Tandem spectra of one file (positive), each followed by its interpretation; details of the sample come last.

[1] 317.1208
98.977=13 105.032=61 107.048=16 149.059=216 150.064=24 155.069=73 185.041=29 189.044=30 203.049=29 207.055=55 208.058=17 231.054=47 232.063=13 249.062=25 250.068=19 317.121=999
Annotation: Likely formula C12H22O8 ([M+Na]+, ion C12H22NaO8+). RT = 0.9 min.
Annotated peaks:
- m/z 105.032 C5H6NaO+
- m/z 149.059 C9H9O2+
- m/z 155.069 C6H12NaO3+
- m/z 317.121 C12H22NaO8+ precursor

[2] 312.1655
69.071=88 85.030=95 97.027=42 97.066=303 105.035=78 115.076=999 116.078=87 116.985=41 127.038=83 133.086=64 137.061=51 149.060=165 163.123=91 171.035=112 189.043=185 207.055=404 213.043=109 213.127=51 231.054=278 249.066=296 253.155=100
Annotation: Likely formula C12H22O8 ([M+NH4]+, ion C12H26NO8+). RT = 0.9 min.
Annotated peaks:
- m/z 69.071 C5H9+
- m/z 97.027 C5H5O2+
- m/z 97.066 C6H9O+
- m/z 105.035 C7H5O+
- m/z 115.076 C6H11O2+
- m/z 133.086 C6H13O3+
- m/z 137.061 C8H9O2+
- m/z 149.060 C9H9O2+

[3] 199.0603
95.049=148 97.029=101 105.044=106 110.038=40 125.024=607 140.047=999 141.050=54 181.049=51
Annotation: C9H10O5, seen as [M+H]+. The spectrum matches Syringic acid, COc1cc(C(=O)O)cc(OC)c1O (MSI level 2). RT = 1.1 min.
Annotated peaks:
- m/z 95.049 C6H7O+
- m/z 97.029 C5H5O2+
- m/z 125.024 C6H5O3+
- m/z 140.047 C7H8O3+•
- m/z 181.049 C9H9O4+

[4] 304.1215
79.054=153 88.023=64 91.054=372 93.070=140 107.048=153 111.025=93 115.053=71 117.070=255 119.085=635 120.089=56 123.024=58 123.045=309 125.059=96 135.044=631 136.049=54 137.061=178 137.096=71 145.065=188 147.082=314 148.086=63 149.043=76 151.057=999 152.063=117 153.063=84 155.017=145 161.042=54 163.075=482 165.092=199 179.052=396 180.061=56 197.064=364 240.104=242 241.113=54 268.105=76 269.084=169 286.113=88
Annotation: Composition C13H22NO5S+; not identified further. RT = 1.4 min.
Annotated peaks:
- m/z 79.054 C6H7+
- m/z 91.054 C7H7+
- m/z 93.070 C7H9+
- m/z 115.053 C9H7+
- m/z 117.070 C9H9+
- m/z 119.085 C9H11+
- m/z 123.045 C7H7O2+
- m/z 135.044 C8H7O2+
- m/z 137.061 C8H9O2+
- m/z 137.096 C9H13O+
- m/z 145.065 C10H9O+
- m/z 147.082 C10H11O+
- m/z 149.043 C9H9S+
- m/z 151.057 C9H11S+
- m/z 155.017 C7H7O2S+
- m/z 161.042 C10H9S+
- m/z 163.075 C10H11O2+
- m/z 165.092 C10H13O2+
- m/z 179.052 C10H11OS+
- m/z 197.064 C10H13O2S+
- m/z 269.084 C13H17O4S+
- m/z 286.113 C13H20NO4S+

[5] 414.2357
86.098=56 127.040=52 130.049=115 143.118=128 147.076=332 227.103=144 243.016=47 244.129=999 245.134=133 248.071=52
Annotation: Likely formula C18H31N5O6 ([M+H]+, ion C18H32N5O6+). RT = 1.4 min.
Annotated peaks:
- m/z 127.040 C6H7O3+
- m/z 130.049 C5H8NO3+
- m/z 143.118 C7H15N2O+
- m/z 147.076 C5H11N2O3+
- m/z 227.103 C10H15N2O4+
- m/z 244.129 C10H18N3O4+
Candidates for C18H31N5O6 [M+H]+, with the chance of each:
- CCC(C)C(NC(=O)CN)C(=O)N1CCCC1C(=O)NC(CCC(N)=O)C(=O)O (in silico) 0.11
- CC(C)CC(NC(=O)CN)C(=O)N1CCCC1C(=O)NC(CCC(N)=O)C(=O)O (in silico) 0.05
- not listed 0.84

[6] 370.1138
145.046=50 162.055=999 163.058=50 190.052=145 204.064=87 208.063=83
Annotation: Likely formula C16H19NO9 ([M+H]+, ion C16H20NO9+). RT = 1.5 min.
Annotated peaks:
- m/z 162.055 C9H8NO2+
- m/z 208.063 C10H10NO4+

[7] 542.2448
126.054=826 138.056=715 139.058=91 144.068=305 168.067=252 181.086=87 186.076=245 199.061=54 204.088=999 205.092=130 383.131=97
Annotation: Likely formula C22H39NO14 ([M+H]+, ion C22H40NO14+). RT = 1.6 min.
Annotated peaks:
- m/z 126.054 C6H8NO2+
- m/z 138.056 C7H8NO2+
- m/z 168.067 C8H10NO3+
- m/z 181.086 C10H13O3+
- m/z 186.076 C8H12NO4+
- m/z 199.061 C9H11O5+
- m/z 204.088 C8H14NO5+

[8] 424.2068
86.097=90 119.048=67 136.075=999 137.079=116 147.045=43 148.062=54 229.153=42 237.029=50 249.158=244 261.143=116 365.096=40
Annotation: Likely formula C20H29N3O7 ([M+H]+, ion C20H30N3O7+). RT = 1.6 min.
Annotated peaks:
- m/z 86.097 C5H12N+
- m/z 136.075 C8H10NO+
- m/z 147.045 C9H7O2+
- m/z 148.062 C5H10NO4+
- m/z 261.143 C11H21N2O5+
Candidates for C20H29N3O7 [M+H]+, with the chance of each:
- Tyr-Leu-Glu, CC(C)CC(NC(=O)C(N)Cc1ccc(O)cc1)C(=O)NC(CCC(=O)O)C(=O)O 0.49
- Tyr-Ile-Glu, CCC(C)C(NC(=O)C(N)Cc1ccc(O)cc1)C(=O)NC(CCC(=O)O)C(=O)O 0.05
- not listed 0.46

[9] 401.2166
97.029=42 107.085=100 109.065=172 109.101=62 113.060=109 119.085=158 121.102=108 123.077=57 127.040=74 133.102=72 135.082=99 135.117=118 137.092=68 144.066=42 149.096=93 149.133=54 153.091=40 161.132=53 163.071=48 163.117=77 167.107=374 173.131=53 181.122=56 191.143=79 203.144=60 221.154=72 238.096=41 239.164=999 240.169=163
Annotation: Likely formula C20H32O8 ([M+H]+, ion C20H33O8+). RT = 1.7 min.
Annotated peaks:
- m/z 97.029 C5H5O2+
- m/z 107.085 C8H11+
- m/z 109.065 C7H9O+
- m/z 109.101 C8H13+
- m/z 113.060 C6H9O2+
- m/z 119.085 C9H11+
- m/z 121.102 C9H13+
- m/z 127.040 C6H7O3+
- m/z 133.102 C10H13+
- m/z 135.082 C9H11O+
- m/z 135.117 C10H15+
- m/z 149.096 C10H13O+
- m/z 149.133 C11H17+
- m/z 153.091 C9H13O2+
- m/z 161.132 C12H17+
- m/z 167.107 C10H15O2+
- m/z 181.122 C11H17O2+
- m/z 191.143 C13H19O+
- m/z 203.144 C14H19O+
- m/z 221.154 C14H21O2+
- m/z 239.164 C14H23O3+

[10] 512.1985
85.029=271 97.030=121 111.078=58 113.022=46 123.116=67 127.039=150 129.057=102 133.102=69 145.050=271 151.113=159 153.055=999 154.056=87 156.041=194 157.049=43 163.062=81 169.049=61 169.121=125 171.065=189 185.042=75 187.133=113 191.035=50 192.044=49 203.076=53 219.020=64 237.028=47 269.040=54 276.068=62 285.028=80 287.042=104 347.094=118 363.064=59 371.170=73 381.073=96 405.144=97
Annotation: Likely formula C20H30O14 ([M+NH4]+, ion C20H34NO14+). RT = 1.8 min.
Annotated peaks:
- m/z 85.029 C4H5O2+
- m/z 127.039 C6H7O3+
- m/z 133.102 C10H13+
- m/z 145.050 C6H9O4+
- m/z 151.113 C10H15O+
- m/z 153.055 C8H9O3+
- m/z 156.041 C7H8O4+•
- m/z 157.049 C7H9O4+
- m/z 163.062 C6H11O5+
- m/z 169.049 C8H9O4+
- m/z 171.065 C8H11O4+
- m/z 187.133 C10H19O3+
- m/z 191.035 C10H7O4+
- m/z 276.068 C17H10NO3+
- m/z 371.170 C18H27O8+

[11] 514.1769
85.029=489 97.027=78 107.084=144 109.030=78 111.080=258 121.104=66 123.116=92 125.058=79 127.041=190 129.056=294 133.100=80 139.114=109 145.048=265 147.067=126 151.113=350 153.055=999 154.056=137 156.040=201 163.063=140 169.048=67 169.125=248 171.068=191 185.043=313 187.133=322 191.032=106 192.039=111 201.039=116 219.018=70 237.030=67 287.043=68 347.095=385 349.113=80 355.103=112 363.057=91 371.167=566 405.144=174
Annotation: Ion C18H27F3N5O9+; neutral C18H26F3N5O9, RDBE 7; structure open. RT = 1.8 min.
Annotated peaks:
- m/z 85.029 C4H5O2+
- m/z 109.030 C3H6FO3+
- m/z 111.080 C7H11O+
- m/z 125.058 C5H8F3+
- m/z 129.056 C6H9O3+
- m/z 145.048 C4H8F3O2+
- m/z 153.055 C8H9O3+
- m/z 156.040 C5H6N3O3+
- m/z 169.048 C6H8F3O2+
- m/z 169.125 C5H15F2N4+
- m/z 187.133 C10H19O3+
- m/z 192.039 C6H5F3N3O+

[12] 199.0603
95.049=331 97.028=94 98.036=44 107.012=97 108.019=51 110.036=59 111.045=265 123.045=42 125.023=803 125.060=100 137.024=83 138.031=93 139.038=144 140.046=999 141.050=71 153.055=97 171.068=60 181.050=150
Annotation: Tentative: Syringic acid (C9H10O5, [M+H]+), COc1cc(C(=O)O)cc(OC)c1O, or a close isomer. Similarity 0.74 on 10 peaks. RT = 1.9 min.
Annotated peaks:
- m/z 95.049 C6H7O+
- m/z 97.028 C5H5O2+
- m/z 111.045 C6H7O2+
- m/z 123.045 C7H7O2+
- m/z 125.023 C6H5O3+
- m/z 140.046 C7H8O3+•
- m/z 181.050 C9H9O4+

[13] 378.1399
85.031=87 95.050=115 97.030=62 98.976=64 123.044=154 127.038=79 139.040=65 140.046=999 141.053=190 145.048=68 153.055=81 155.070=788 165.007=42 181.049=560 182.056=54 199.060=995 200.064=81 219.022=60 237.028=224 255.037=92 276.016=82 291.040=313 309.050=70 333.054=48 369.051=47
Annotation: Glucosyringic acid, COc1cc(C(=O)O)cc(OC)c1OC1OC(CO)C(O)C(O)C1O or a close isomer (C15H20O10, [M+NH4]+). RT = 2.0 min.
Annotated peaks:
- m/z 95.050 C6H7O+
- m/z 97.030 C5H5O2+
- m/z 123.044 C7H7O2+
- m/z 127.038 C6H7O3+
- m/z 139.040 C7H7O3+
- m/z 140.046 C7H8O3+•
- m/z 153.055 C8H9O3+
- m/z 155.070 C8H11O3+
- m/z 181.049 C9H9O4+
- m/z 199.060 C9H11O5+
- m/z 255.037 C7H11O10+
Candidates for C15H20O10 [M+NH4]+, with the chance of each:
- Glucosyringic acid, COc1cc(C(=O)O)cc(OC)c1OC1OC(CO)C(O)C(O)C1O 0.23
- Benzoic acid + 1O, 2MeO, O-Hex, COc1cc(C(=O)OC2OC(CO)C(O)C(O)C2O)cc(OC)c1O 0.12
- not listed 0.65

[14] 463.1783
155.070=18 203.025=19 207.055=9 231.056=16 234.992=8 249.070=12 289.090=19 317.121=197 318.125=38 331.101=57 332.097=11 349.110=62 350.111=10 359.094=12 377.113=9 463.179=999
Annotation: Likely formula C18H32O12 ([M+Na]+, ion C18H32NaO12+). RT = 2.1 min.
Annotated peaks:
- m/z 155.070 C8H11O3+
- m/z 234.992 C3H7O12+
- m/z 317.121 C12H22NaO8+
- m/z 331.101 C12H20NaO9+
- m/z 349.110 C12H22NaO10+
- m/z 359.094 C13H20NaO10+
- m/z 463.179 C18H32NaO12+ precursor
Candidates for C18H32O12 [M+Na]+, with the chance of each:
- CC(C)CC(OC1OC(COC2OC(C)C(O)C(O)C2O)C(O)C(O)C1O)C(=O)O (in silico) 0.12
- CCC(C)C(OC1OC(COC2OC(C)C(O)C(O)C2O)C(O)C(O)C1O)C(=O)O (in silico) 0.03
- not listed 0.85

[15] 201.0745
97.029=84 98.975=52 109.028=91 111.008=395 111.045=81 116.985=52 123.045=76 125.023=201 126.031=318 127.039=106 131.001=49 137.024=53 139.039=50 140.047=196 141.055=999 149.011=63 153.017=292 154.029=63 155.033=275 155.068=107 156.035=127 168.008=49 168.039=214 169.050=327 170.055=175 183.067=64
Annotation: Likely formula C9H12O5 ([M+H]+, ion C9H13O5+). RT = 2.1 min.
Annotated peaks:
- m/z 97.029 C5H5O2+
- m/z 109.028 C6H5O2+
- m/z 111.008 C5H3O3+
- m/z 111.045 C6H7O2+
- m/z 123.045 C7H7O2+
- m/z 125.023 C6H5O3+
- m/z 126.031 C6H6O3+•
- m/z 127.039 C6H7O3+
- m/z 137.024 C7H5O3+
- m/z 139.039 C7H7O3+
- m/z 140.047 C7H8O3+•
- m/z 141.055 C7H9O3+
- m/z 155.033 C7H7O4+
- m/z 169.050 C8H9O4+
- m/z 183.067 C9H11O4+
Candidates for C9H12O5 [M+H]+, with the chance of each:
- 3,4,6-trimethoxybenzene-1,2-diol, COc1cc(OC)c(OC)c(O)c1O 0.08
- 2,3,5-trimethoxybenzene-1,4-diol, COc1cc(O)c(OC)c(OC)c1O 0.06
- COC1=CC(=O)C=C(OC)C1(O)OC (in silico) 0.05
- not listed 0.81

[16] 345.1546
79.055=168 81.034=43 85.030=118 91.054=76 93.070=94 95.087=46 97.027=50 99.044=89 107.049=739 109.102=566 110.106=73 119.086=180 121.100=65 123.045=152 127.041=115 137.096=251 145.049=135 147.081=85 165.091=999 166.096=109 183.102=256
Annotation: Composition C16H25O8+; not identified further. RT = 2.5 min.
Annotated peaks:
- m/z 79.055 C6H7+
- m/z 81.034 C5H5O+
- m/z 85.030 C4H5O2+
- m/z 91.054 C7H7+
- m/z 93.070 C7H9+
- m/z 95.087 C7H11+
- m/z 99.044 C5H7O2+
- m/z 107.049 C7H7O+
- m/z 109.102 C8H13+
- m/z 119.086 C9H11+
- m/z 123.045 C7H7O2+
- m/z 137.096 C9H13O+
- m/z 145.049 C6H9O4+
- m/z 147.081 C10H11O+
- m/z 165.091 C10H13O2+
- m/z 183.102 C10H15O3+

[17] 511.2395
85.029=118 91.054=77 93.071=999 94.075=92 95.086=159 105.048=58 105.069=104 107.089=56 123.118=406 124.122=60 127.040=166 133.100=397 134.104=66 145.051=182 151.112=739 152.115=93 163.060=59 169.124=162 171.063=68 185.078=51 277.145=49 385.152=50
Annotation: Composition C22H39O13+; not identified further. RT = 2.6 min.
Annotated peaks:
- m/z 85.029 C4H5O2+
- m/z 91.054 C7H7+
- m/z 93.071 C7H9+
- m/z 95.086 C7H11+
- m/z 105.069 C8H9+
- m/z 123.118 C9H15+
- m/z 127.040 C6H7O3+
- m/z 133.100 C10H13+
- m/z 151.112 C10H15O+
- m/z 163.060 C6H11O5+
- m/z 169.124 C10H17O2+
- m/z 277.145 C16H21O4+

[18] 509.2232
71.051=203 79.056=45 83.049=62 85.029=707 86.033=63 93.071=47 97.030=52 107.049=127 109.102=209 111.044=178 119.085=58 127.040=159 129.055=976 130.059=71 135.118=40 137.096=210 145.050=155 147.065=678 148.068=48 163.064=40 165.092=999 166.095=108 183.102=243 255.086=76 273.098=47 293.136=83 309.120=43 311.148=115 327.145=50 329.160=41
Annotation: Likely formula C22H36O13 ([M+H]+, ion C22H37O13+). RT = 3.2 min.
Annotated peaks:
- m/z 71.051 C4H7O+
- m/z 83.049 C5H7O+
- m/z 85.029 C4H5O2+
- m/z 93.071 C7H9+
- m/z 107.049 C7H7O+
- m/z 109.102 C8H13+
- m/z 111.044 C6H7O2+
- m/z 119.085 C9H11+
- m/z 127.040 C6H7O3+
- m/z 129.055 C6H9O3+
- m/z 135.118 C10H15+
- m/z 137.096 C9H13O+
- m/z 145.050 C6H9O4+
- m/z 147.065 C6H11O4+
- m/z 165.092 C10H13O2+
- m/z 183.102 C10H15O3+
- m/z 255.086 C12H15O6+
- m/z 273.098 C12H17O7+
- m/z 309.120 C12H21O9+
- m/z 311.148 C16H23O6+
- m/z 327.145 C16H23O7+
- m/z 329.160 C16H25O7+

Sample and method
Source given for the study: food metagenome
Acquired on: maXis
Food category: food_source_plant
Extract: ethanol-water (19:1)
Method: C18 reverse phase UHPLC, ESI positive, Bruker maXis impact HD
Setting: solid material, frozen
Material: Pine_nuts_Pignolias
Dataset: GFOP - Food - Beverage - Data set 1
